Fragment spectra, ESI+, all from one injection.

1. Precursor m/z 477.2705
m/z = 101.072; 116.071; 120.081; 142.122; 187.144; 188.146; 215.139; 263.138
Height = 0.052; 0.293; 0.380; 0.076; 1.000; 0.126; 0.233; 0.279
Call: C24H37N4O6+; most likely C24H36N4O6 as [M+H]+. No structure assigned. Class: Polypeptides. Elutes at 208 s.
Ranked candidates for C24H36N4O6 [M+H]+: 0.13 CCC(C)C(NC(=O)C(N)C(C)O)C(=O)NC(Cc1ccccc1)C(=O)N1CCCC1C(=O)O (in silico); 0.08 CC(C)CC(NC(=O)C(N)C(C)O)C(=O)NC(Cc1ccccc1)C(=O)N1CCCC1C(=O)O (in silico); 0.79 not listed
Assigned peaks: 263.138 C14H19N2O3+; 215.139 C10H19N2O3+; 187.144 C9H19N2O2+; 142.122 C8H16NO+; 120.081 C8H10N+; 116.071 C5H10NO2+; 101.072 C4H9N2O+

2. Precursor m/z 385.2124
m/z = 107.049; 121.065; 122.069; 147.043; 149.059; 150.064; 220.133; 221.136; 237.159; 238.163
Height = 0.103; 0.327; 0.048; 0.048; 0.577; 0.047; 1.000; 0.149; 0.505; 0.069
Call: Composition C22H29N2O4+; not identified further. Elutes at 231 s.
Assigned peaks: 237.159 C13H21N2O2+; 220.133 C13H18NO2+; 149.059 C9H9O2+; 121.065 C8H9O+; 107.049 C7H7O+

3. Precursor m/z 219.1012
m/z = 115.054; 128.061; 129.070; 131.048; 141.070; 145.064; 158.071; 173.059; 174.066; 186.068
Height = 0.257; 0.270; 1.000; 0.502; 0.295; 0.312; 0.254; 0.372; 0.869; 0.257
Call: Composition C13H15O3+; not identified further. Elutes at 232 s.
Assigned peaks: 186.068 C12H10O2+•; 173.059 C11H9O2+ (C2H6O lost); 145.064 C10H9O+ (C3H6O2 lost); 141.070 C11H9+ (C2H6O3 lost); 131.048 C9H7O+ (C4H8O2 lost); 129.070 C10H9+ (C3H6O3 lost); 128.061 C10H8+•; 115.054 C9H7+

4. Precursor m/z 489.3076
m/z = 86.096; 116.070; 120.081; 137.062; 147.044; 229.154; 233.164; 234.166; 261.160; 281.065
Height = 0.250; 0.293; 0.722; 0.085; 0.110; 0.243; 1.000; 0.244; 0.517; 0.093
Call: C26H41N4O5+; most likely C26H40N4O5 as [M+H]+. No structure assigned. Class: Polypeptides. Elutes at 235 s.
Assigned peaks: 261.160 C15H21N2O2+; 233.164 C14H21N2O+; 229.154 C11H21N2O3+; 147.044 C9H7O2+; 120.081 C8H10N+; 116.070 C5H10NO2+; 86.096 C5H12N+

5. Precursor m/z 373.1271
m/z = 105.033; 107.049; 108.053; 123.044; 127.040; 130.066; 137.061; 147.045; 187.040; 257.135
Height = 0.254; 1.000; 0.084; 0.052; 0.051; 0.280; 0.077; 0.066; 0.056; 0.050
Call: Composition C20H21O7+; not identified further. Elutes at 243 s.
Ranked candidates for C20H22O8 [M+H-H2O]+: 0.26 populin, O=C(OCC1OC(Oc2ccccc2CO)C(O)C(O)C1O)c1ccccc1; 0.74 not listed
Assigned peaks: 187.040 C11H7O3+; 137.061 C8H9O2+; 127.040 C6H7O3+; 123.044 C7H7O2+; 107.049 C7H7O+; 105.033 C7H5O+

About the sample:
Organism: Mus musculus
MS platform: maXis
Treatment stage: Treatment
Time: day of treatment: d7
Treatment: 2FL in drinking water
Method: C18 reverse phase, positive ESI LC-MS/MS
Material: feces
Tags: Metabolomics
Accession: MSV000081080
